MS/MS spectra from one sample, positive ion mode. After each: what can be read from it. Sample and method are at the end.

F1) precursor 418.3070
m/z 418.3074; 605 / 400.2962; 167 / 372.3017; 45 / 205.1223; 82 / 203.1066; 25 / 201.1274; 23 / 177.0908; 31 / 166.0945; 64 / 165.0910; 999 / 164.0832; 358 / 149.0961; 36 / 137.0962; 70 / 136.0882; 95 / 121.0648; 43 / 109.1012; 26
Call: Formula C24H39N3O3 ([M+H]+), rings plus double bonds: 7. No structure assigned. tR 505 s.
Peaks: 418.3074 C24H40N3O3+ (precursor); 400.2962 C24H38N3O2+ loss of H2O; 372.3017 C23H38N3O+ loss of CH2O2; 205.1223 C13H17O2+; 165.0910 C10H13O2+; 164.0832 C10H12O2+•; 137.0962 C9H13O+; 121.0648 C8H9O+

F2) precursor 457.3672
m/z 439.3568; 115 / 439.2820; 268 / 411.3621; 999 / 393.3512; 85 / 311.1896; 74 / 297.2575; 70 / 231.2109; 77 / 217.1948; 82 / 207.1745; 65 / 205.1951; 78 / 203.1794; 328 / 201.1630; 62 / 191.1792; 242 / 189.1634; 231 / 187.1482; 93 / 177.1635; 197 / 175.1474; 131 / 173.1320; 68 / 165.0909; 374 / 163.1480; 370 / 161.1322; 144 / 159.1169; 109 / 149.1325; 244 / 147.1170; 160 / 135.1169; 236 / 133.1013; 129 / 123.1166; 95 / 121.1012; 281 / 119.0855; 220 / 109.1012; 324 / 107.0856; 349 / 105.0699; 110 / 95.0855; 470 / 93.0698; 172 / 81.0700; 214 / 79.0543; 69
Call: C30H49O3+; most likely C30H48O3 as [M+H]+. No structure assigned. tR 506 s.
Structure candidates for C30H48O3 [M+H]+, most likely first: 0.30 Oleanolic acid, CC1(C)CCC2(C(=O)O)CCC3(C)C(=CCC4C5(C)CCC(O)C(C)(C)C5CCC43C)C2C1; 0.15 Ursolic acid, CC1CCC2(C(=O)O)CCC3(C)C(=CCC4C5(C)CCC(O)C(C)(C)C5CCC43C)C2C1C; 0.08 CC(C)=C1CCC2(C(=O)O)CCC3(C)C(CCC4C5(C)CCC(O)C(C)(C)C5CCC43C)C12; 0.04 28-oxoallobetulin, CC1(C)CCC23CCC4(C)C(CCC5C6(C)CCC(O)C(C)(C)C6CCC54C)C2C1OC3=O; 0.03 Maprounic acid, CC1(C)CCC2(C(=O)O)CC=C3C(C)(CCC4C3(C)CCC3C(C)(C)C(O)CCC43C)C2C1; 0.40 something else
Peaks: 439.3568 C30H47O2+ loss of H2O; 411.3621 C29H47O+ loss of CH2O2; 393.3512 C29H45+ loss of CH2O2 + H2O; 297.2575 C22H33+; 231.2109 C17H27+; 217.1948 C16H25+; 207.1745 C14H23O+; 205.1951 C15H25+; 203.1794 C15H23+; 201.1630 C15H21+; 191.1792 C14H23+; 189.1634 C14H21+; 187.1482 C14H19+; 177.1635 C13H21+; 175.1474 C13H19+; 173.1320 C13H17+; 165.0909 C10H13O2+; 163.1480 C12H19+; 161.1322 C12H17+; 159.1169 C12H15+; 149.1325 C11H17+; 147.1170 C11H15+; 135.1169 C10H15+; 133.1013 C10H13+; 123.1166 C9H15+; 121.1012 C9H13+; 119.0855 C9H11+; 109.1012 C8H13+; 107.0856 C8H11+; 105.0699 C8H9+; 95.0855 C7H11+; 93.0698 C7H9+; 81.0700 C6H9+; 79.0543 C6H7+

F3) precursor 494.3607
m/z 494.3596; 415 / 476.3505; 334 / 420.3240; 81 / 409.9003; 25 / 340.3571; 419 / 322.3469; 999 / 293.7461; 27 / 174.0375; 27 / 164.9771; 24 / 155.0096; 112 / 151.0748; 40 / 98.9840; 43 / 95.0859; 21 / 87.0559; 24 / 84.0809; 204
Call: Lipid LPE O-20:1 (C25H52NO6P, [M+H]+), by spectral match. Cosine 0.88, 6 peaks. tR 507 s.
Peaks: 494.3596 C25H53NO6P+ (precursor); 340.3571 C22H46NO+; 322.3469 C22H44N+; 155.0096 C3H8O5P+; 151.0748 C9H11O2+; 84.0809 C5H10N+

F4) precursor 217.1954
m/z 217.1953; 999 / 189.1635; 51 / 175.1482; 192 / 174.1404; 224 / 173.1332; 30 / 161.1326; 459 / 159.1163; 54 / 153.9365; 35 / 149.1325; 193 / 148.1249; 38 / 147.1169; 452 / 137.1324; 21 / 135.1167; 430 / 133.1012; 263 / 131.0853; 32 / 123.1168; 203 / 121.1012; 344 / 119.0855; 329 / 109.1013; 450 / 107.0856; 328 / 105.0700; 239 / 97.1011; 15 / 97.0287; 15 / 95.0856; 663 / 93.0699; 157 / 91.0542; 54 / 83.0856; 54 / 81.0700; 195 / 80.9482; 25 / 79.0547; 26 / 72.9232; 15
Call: Ion formula C16H25+; adduct and structure open. tR 509 s.
Peaks: 217.1953 C16H25+ (precursor); 189.1635 C14H21+ loss of C2H4; 175.1482 C13H19+ loss of C3H6; 174.1404 C13H18+•; 173.1332 C13H17+ loss of C3H8; 161.1326 C12H17+ loss of C4H8; 159.1163 C12H15+ loss of C4H10; 149.1325 C11H17+ loss of C5H8; 147.1169 C11H15+ loss of C5H10; 135.1167 C10H15+ loss of C6H10; 133.1012 C10H13+ loss of C6H12; 131.0853 C10H11+ loss of C6H14; 123.1168 C9H15+ loss of C7H10; 121.1012 C9H13+ loss of C7H12; 119.0855 C9H11+ loss of C7H14; 109.1013 C8H13+; 107.0856 C8H11+; 105.0700 C8H9+; 95.0856 C7H11+; 93.0699 C7H9+; 91.0542 C7H7+; 83.0856 C6H11+; 81.0700 C6H9+

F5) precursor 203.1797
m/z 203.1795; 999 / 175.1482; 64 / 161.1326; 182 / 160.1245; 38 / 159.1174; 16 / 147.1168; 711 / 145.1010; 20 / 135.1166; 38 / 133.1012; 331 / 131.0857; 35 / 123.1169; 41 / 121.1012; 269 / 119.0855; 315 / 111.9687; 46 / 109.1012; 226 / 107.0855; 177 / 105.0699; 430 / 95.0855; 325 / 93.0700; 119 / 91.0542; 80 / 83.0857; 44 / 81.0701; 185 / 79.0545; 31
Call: Ion formula C15H23+; adduct and structure open. tR 510 s.
Peaks: 203.1795 C15H23+ (precursor); 175.1482 C13H19+ loss of C2H4; 161.1326 C12H17+ loss of C3H6; 147.1168 C11H15+ loss of C4H8; 135.1166 C10H15+ loss of C5H8; 133.1012 C10H13+ loss of C5H10; 131.0857 C10H11+ loss of C5H12; 123.1169 C9H15+ loss of C6H8; 121.1012 C9H13+ loss of C6H10; 119.0855 C9H11+ loss of C6H12; 109.1012 C8H13+ loss of C7H10; 107.0855 C8H11+ loss of C7H12; 105.0699 C8H9+ loss of C7H14; 95.0855 C7H11+; 93.0700 C7H9+; 91.0542 C7H7+; 83.0857 C6H11+; 81.0701 C6H9+; 79.0545 C6H7+

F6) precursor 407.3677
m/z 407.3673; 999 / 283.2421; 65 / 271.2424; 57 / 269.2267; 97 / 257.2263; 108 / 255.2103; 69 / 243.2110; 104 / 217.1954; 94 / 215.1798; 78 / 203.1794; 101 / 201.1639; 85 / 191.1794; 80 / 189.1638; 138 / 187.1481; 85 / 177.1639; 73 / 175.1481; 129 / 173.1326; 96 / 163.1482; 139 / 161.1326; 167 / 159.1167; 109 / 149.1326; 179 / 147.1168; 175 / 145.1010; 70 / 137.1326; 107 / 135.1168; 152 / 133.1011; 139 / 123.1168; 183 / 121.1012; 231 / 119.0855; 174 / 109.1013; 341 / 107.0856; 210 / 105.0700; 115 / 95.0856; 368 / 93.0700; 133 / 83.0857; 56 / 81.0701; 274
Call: Ion formula C30H47+; adduct and structure open. tR 510 s.
Peaks: 407.3673 C30H47+ (precursor); 283.2421 C21H31+; 271.2424 C20H31+; 269.2267 C20H29+; 257.2263 C19H29+; 255.2103 C19H27+; 243.2110 C18H27+; 217.1954 C16H25+; 215.1798 C16H23+; 203.1794 C15H23+; 201.1639 C15H21+; 191.1794 C14H23+; 189.1638 C14H21+; 187.1481 C14H19+; 177.1639 C13H21+; 175.1481 C13H19+; 173.1326 C13H17+; 163.1482 C12H19+; 161.1326 C12H17+; 159.1167 C12H15+; 149.1326 C11H17+; 147.1168 C11H15+; 145.1010 C11H13+; 137.1326 C10H17+; 135.1168 C10H15+; 133.1011 C10H13+; 123.1168 C9H15+; 121.1012 C9H13+; 119.0855 C9H11+; 109.1013 C8H13+; 107.0856 C8H11+; 105.0700 C8H9+; 95.0856 C7H11+; 93.0700 C7H9+; 83.0857 C6H11+; 81.0701 C6H9+

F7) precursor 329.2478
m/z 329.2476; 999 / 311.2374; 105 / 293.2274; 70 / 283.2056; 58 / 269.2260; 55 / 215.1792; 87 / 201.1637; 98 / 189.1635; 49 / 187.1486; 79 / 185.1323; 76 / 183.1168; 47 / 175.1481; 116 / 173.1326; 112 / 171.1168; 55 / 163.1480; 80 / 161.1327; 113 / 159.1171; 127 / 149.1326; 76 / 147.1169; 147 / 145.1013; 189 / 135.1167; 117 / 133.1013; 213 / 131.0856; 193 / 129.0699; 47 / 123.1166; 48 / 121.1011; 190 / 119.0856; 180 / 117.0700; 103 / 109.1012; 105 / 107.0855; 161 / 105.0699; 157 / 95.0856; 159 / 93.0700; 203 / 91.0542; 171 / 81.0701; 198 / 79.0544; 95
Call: Ion formula C22H33O2+; adduct and structure open. Class: Fatty Acyls. tR 511 s.
Peaks: 329.2476 C22H33O2+ (precursor); 311.2374 C22H31O+ loss of H2O; 293.2274 C22H29+ loss of 2 H2O; 283.2056 C20H27O+ loss of C2H6O; 269.2260 C20H29+ loss of C2H4O2; 215.1792 C16H23+; 201.1637 C15H21+; 189.1635 C14H21+; 187.1486 C14H19+; 185.1323 C14H17+; 183.1168 C14H15+; 175.1481 C13H19+; 173.1326 C13H17+; 171.1168 C13H15+; 163.1480 C12H19+; 161.1327 C12H17+; 159.1171 C12H15+; 149.1326 C11H17+; 147.1169 C11H15+; 145.1013 C11H13+; 135.1167 C10H15+; 133.1013 C10H13+; 131.0856 C10H11+; 129.0699 C10H9+; 123.1166 C9H15+; 121.1011 C9H13+; 119.0856 C9H11+; 117.0700 C9H9+; 109.1012 C8H13+; 107.0855 C8H11+; 105.0699 C8H9+; 95.0856 C7H11+; 93.0700 C7H9+; 91.0542 C7H7+; 81.0701 C6H9+; 79.0544 C6H7+

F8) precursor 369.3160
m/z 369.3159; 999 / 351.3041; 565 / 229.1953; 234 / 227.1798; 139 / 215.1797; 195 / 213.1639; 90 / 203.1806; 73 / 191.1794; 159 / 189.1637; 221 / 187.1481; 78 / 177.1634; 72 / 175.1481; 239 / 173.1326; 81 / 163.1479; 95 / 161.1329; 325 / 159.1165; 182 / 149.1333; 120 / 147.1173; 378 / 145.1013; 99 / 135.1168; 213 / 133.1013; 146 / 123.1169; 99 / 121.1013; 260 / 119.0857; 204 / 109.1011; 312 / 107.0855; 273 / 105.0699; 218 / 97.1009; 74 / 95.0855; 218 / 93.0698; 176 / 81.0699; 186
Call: Ion formula C26H41O+; adduct and structure open. tR 511 s.
Peaks: 369.3159 C26H41O+ (precursor); 351.3041 C26H39+ loss of H2O; 229.1953 C17H25+; 227.1798 C17H23+; 215.1797 C16H23+; 213.1639 C16H21+; 191.1794 C14H23+; 189.1637 C14H21+; 187.1481 C14H19+; 177.1634 C13H21+; 175.1481 C13H19+; 173.1326 C13H17+; 163.1479 C12H19+; 161.1329 C12H17+; 159.1165 C12H15+; 149.1333 C11H17+; 147.1173 C11H15+; 145.1013 C11H13+; 135.1168 C10H15+; 133.1013 C10H13+; 123.1169 C9H15+; 121.1013 C9H13+; 119.0857 C9H11+; 109.1011 C8H13+; 107.0855 C8H11+; 105.0699 C8H9+; 97.1009 C7H13+; 95.0855 C7H11+; 93.0698 C7H9+; 81.0699 C6H9+

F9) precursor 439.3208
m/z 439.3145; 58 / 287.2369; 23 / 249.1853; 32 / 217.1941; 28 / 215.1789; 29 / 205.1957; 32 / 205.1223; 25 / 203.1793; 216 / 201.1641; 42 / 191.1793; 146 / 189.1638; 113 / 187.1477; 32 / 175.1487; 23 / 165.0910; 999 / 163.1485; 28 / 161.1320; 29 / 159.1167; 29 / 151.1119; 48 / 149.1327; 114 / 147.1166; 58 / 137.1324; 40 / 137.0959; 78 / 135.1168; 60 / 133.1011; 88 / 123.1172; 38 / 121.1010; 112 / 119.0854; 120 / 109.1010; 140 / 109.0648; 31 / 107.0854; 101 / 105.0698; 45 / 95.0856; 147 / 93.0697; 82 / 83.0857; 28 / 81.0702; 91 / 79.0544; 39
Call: Ion formula C29H43O3+; adduct and structure open. tR 512 s.
Peaks: 203.1793 C15H23+; 201.1641 C15H21+; 191.1793 C14H23+; 189.1638 C14H21+; 165.0910 C10H13O2+; 151.1119 C10H15O+; 149.1327 C11H17+; 147.1166 C11H15+; 137.0959 C9H13O+; 135.1168 C10H15+; 133.1011 C10H13+; 121.1010 C9H13+; 119.0854 C9H11+; 109.1010 C8H13+; 107.0854 C8H11+; 105.0698 C8H9+; 95.0856 C7H11+; 93.0697 C7H9+; 81.0702 C6H9+

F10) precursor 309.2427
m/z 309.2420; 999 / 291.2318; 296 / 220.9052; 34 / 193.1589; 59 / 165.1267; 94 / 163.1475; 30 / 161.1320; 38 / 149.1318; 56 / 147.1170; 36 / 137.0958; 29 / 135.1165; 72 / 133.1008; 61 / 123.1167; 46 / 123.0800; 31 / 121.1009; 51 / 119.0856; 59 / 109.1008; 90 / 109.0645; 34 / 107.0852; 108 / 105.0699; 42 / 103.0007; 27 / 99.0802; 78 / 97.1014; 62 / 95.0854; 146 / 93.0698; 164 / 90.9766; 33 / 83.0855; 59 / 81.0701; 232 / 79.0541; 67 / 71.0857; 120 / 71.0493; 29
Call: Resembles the [M+H]+ spectrum of FA 18:3;O (m/z 295.2268); the precursor differs by +CH2. So [M+H]+ of C19H32O3. Most simply one more CH2 (methylated form or homolog), position undetermined. The formula is firmer than the structure. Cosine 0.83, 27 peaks. tR 513 s.
Peaks: 309.2420 C19H33O3+ (precursor); 291.2318 C19H31O2+ loss of H2O; 193.1589 C13H21O+; 165.1267 C11H17O+; 163.1475 C12H19+; 161.1320 C12H17+; 149.1318 C11H17+; 147.1170 C11H15+; 137.0958 C9H13O+; 135.1165 C10H15+; 133.1008 C10H13+; 123.1167 C9H15+; 123.0800 C8H11O+; 121.1009 C9H13+; 119.0856 C9H11+; 109.1008 C8H13+; 109.0645 C7H9O+; 107.0852 C8H11+; 105.0699 C8H9+; 99.0802 C6H11O+; 97.1014 C7H13+; 95.0854 C7H11+; 93.0698 C7H9+; 83.0855 C6H11+; 81.0701 C6H9+; 79.0541 C6H7+; 71.0857 C5H11+

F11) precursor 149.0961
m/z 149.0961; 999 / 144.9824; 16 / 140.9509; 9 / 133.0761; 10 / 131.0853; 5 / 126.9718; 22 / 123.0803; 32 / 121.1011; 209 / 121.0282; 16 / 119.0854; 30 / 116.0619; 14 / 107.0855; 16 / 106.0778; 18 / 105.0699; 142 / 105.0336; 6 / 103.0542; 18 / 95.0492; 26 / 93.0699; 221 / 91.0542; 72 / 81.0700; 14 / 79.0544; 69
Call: Ion formula C10H13O+; adduct and structure open. tR 518 s.
Peaks: 149.0961 C10H13O+ (precursor); 123.0803 C8H11O+ loss of C2H2; 121.1011 C9H13+ loss of CO; 119.0854 C9H11+ loss of CH2O; 107.0855 C8H11+ loss of C2H2O; 105.0699 C8H9+ loss of C2H4O; 103.0542 C8H7+ loss of C2H6O; 95.0492 C6H7O+ loss of C4H6; 93.0699 C7H9+ loss of C3H4O; 91.0542 C7H7+ loss of C3H6O; 81.0700 C6H9+ loss of C4H4O; 79.0544 C6H7+ loss of C4H6O

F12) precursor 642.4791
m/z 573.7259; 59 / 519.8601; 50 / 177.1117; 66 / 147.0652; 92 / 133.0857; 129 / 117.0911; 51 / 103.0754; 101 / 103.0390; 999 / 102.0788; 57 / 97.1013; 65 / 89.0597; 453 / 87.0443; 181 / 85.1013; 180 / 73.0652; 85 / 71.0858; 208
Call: C32H68NO11+; most likely C32H64O11 as [M+NH4]+. No structure assigned. tR 519 s.
Structure candidates for C32H64O11 [M+NH4]+, most likely first: 0.30 CCCCCCCCCCCCCCOCCOCCOCCOCCOCCOCCOCCOCCOCC(=O)O; 0.06 CCCCCCCCCCOCCOCCOCCOCCOCCOCCOCCOCCOCC(=O)OC(C)(C)C; 0.64 something else
Peaks: 177.1117 C8H17O4+; 147.0652 C6H11O4+; 133.0857 C6H13O3+; 117.0911 C6H13O2+; 103.0754 C5H11O2+; 103.0390 C4H7O3+; 97.1013 C7H13+; 89.0597 C4H9O2+; 87.0443 C4H7O2+; 85.1013 C6H13+; 73.0652 C4H9O+; 71.0858 C5H11+

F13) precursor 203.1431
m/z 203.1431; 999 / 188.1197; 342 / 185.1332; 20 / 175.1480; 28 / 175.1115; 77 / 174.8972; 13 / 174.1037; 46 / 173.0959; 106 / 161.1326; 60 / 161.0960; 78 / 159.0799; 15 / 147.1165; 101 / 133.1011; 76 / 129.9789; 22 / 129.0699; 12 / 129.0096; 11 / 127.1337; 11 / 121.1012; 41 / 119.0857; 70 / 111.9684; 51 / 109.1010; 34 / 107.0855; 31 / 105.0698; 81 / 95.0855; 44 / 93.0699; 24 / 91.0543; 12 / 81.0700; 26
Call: Ion formula C14H19O+; adduct and structure open. tR 520 s.
Peaks: 203.1431 C14H19O+ (precursor); 188.1197 C13H16O+•; 185.1332 C14H17+ loss of H2O; 175.1480 C13H19+ loss of CO; 175.1115 C12H15O+ loss of C2H4; 174.1037 C12H14O+•; 173.0959 C12H13O+ loss of C2H6; 161.1326 C12H17+ loss of C2H2O; 161.0960 C11H13O+ loss of C3H6; 159.0799 C11H11O+ loss of C3H8; 147.1165 C11H15+ loss of C3H4O; 133.1011 C10H13+ loss of C4H6O; 121.1012 C9H13+ loss of C5H6O; 119.0857 C9H11+ loss of C5H8O; 109.1010 C8H13+ loss of C6H6O; 107.0855 C8H11+ loss of C6H8O; 105.0698 C8H9+ loss of C6H10O; 95.0855 C7H11+; 93.0699 C7H9+; 81.0700 C6H9+

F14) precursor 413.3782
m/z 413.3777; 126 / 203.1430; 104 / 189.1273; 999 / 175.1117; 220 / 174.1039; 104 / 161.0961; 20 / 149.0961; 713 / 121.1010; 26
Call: Ion formula C29H49O+; adduct and structure open. tR 520 s.
Peaks: 413.3777 C29H49O+ (precursor); 203.1430 C14H19O+; 189.1273 C13H17O+; 175.1117 C12H15O+; 174.1039 C12H14O+•; 149.0961 C10H13O+

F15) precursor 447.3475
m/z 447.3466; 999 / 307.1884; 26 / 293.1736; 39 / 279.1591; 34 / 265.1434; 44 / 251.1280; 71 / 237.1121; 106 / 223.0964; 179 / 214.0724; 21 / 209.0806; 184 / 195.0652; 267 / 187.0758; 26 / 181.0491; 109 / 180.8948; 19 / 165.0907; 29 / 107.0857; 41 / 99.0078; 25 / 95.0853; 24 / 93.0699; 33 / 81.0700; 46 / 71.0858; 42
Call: Ion formula C28H47O4+; adduct and structure open. tR 521 s.
Structure candidates for C28H46O4 [M+H]+, most likely first: 0.07 CCCCCCCCCCCCCCCCCC1CC(=O)c2c(O)c(C)c(O)c(C)c2O1; 0.03 CCCCC=CCCCCCCCCCCCCCCCC1=C(O)C(=O)C(C)=C(O)C1=O; 0.03 CCCCC=CCCCCCCCCCCCCCCCCC1=C(O)C(=O)C=C(O)C1=O (in silico); 0.87 something else
Peaks: 447.3466 C28H47O4+ (precursor); 279.1591 C16H23O4+; 265.1434 C15H21O4+; 251.1280 C14H19O4+; 237.1121 C13H17O4+; 223.0964 C12H15O4+; 209.0806 C11H13O4+; 195.0652 C10H11O4+; 187.0758 C12H11O2+; 181.0491 C9H9O4+; 165.0907 C10H13O2+; 107.0857 C8H11+; 99.0078 C4H3O3+; 95.0853 C7H11+; 93.0699 C7H9+; 81.0700 C6H9+; 71.0858 C5H11+

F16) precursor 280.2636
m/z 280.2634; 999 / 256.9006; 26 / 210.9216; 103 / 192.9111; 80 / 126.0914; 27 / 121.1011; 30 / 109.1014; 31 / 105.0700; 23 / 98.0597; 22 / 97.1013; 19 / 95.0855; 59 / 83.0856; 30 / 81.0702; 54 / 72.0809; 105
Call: Ion formula C18H34NO+; adduct and structure open. tR 521 s.
Peaks: 280.2634 C18H34NO+ (precursor); 126.0914 C7H12NO+; 121.1011 C9H13+; 109.1014 C8H13+; 105.0700 C8H9+; 98.0597 C5H8NO+; 97.1013 C7H13+; 95.0855 C7H11+; 83.0856 C6H11+; 81.0702 C6H9+; 72.0809 C4H10N+

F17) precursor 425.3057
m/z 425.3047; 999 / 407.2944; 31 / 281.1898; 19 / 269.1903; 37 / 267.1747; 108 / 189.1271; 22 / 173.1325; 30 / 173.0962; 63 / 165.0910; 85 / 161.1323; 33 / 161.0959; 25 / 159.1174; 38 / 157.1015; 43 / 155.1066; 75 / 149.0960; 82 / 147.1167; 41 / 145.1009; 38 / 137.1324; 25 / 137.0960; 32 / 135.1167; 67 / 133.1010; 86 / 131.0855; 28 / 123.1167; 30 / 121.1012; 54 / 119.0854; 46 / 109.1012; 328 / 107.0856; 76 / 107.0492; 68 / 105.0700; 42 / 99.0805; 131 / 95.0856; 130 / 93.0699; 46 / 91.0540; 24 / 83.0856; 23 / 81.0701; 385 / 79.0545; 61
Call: Ion formula C28H41O3+; adduct and structure open. tR 523 s.
Structure candidates for C28H40O3 [M+H]+, most likely first: 0.09 CC1=C(C)C(=O)OC(C(C)C2CCC3C4CCC5CC=CC(=O)C5(C)C4CCC23C)C1; 0.08 CC1CC(C(C)C2CCC3C4CCC5=CC(=O)C=CC5(C)C4CCC23C)OC(=O)C1C; 0.05 CC(C=CC(C)C1CCC2C3CCC4=CC(=O)C=CC4(C)C3CCC12C)C(C)C(=O)O; 0.78 something else
Peaks: 425.3047 C28H41O3+ (precursor); 407.2944 C28H39O2+ loss of H2O; 281.1898 C20H25O+; 269.1903 C19H25O+; 267.1747 C19H23O+; 189.1271 C13H17O+; 173.1325 C13H17+; 173.0962 C12H13O+; 165.0910 C10H13O2+; 161.1323 C12H17+; 161.0959 C11H13O+; 159.1174 C12H15+; 157.1015 C12H13+; 155.1066 C9H15O2+; 149.0960 C10H13O+; 147.1167 C11H15+; 145.1009 C11H13+; 137.1324 C10H17+; 137.0960 C9H13O+; 135.1167 C10H15+; 133.1010 C10H13+; 131.0855 C10H11+; 123.1167 C9H15+; 121.1012 C9H13+; 119.0854 C9H11+; 109.1012 C8H13+; 107.0856 C8H11+; 107.0492 C7H7O+; 105.0700 C8H9+; 99.0805 C6H11O+; 95.0856 C7H11+; 93.0699 C7H9+; 91.0540 C7H7+; 83.0856 C6H11+; 81.0701 C6H9+; 79.0545 C6H7+

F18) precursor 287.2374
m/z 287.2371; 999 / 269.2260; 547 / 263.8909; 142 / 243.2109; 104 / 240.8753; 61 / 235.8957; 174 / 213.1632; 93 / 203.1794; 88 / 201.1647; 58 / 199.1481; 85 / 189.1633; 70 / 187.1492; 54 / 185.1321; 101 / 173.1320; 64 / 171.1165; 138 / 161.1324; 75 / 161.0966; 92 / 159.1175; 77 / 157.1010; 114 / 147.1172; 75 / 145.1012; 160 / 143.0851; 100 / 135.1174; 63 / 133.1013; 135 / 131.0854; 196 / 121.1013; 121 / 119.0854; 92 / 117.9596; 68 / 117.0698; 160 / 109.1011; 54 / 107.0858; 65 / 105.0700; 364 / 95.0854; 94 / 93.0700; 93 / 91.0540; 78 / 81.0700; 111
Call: Ion formula C20H31O+; adduct and structure open. tR 524 s.
Peaks: 287.2371 C20H31O+ (precursor); 269.2260 C20H29+ loss of H2O; 243.2109 C18H27+ loss of C2H4O; 213.1632 C16H21+ loss of C4H10O; 203.1794 C15H23+ loss of C5H8O; 201.1647 C15H21+ loss of C5H10O; 199.1481 C15H19+ loss of C5H12O; 189.1633 C14H21+ loss of C6H10O; 187.1492 C14H19+; 185.1321 C14H17+; 173.1320 C13H17+; 171.1165 C13H15+; 161.1324 C12H17+; 161.0966 C11H13O+; 159.1175 C12H15+; 157.1010 C12H13+; 147.1172 C11H15+; 145.1012 C11H13+; 143.0851 C11H11+; 135.1174 C10H15+; 133.1013 C10H13+; 131.0854 C10H11+; 121.1013 C9H13+; 119.0854 C9H11+; 117.0698 C9H9+; 109.1011 C8H13+; 107.0858 C8H11+; 105.0700 C8H9+; 95.0854 C7H11+; 93.0700 C7H9+; 91.0540 C7H7+; 81.0700 C6H9+

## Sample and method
The study covers: Homo sapiens, Solanum lycopersicum
Mass spectrometer: Q Exactive
Preparation in this study: Extraction in 70/30 MeOH/water, Oasis HLB SPE, resuspended with amitriptyline internal standard. UHPLC Kinetex C18 or C18 polar column, water/acetonitrile with formic acid, Q Exactive positive mode, data-dependent MS2.
Material: mixture of extracts
Extract: 70/30 methanol/water, SPE
Group: mixture percent fecal 1_fecal 2_tomato_serum: 0_25_0_75
Method: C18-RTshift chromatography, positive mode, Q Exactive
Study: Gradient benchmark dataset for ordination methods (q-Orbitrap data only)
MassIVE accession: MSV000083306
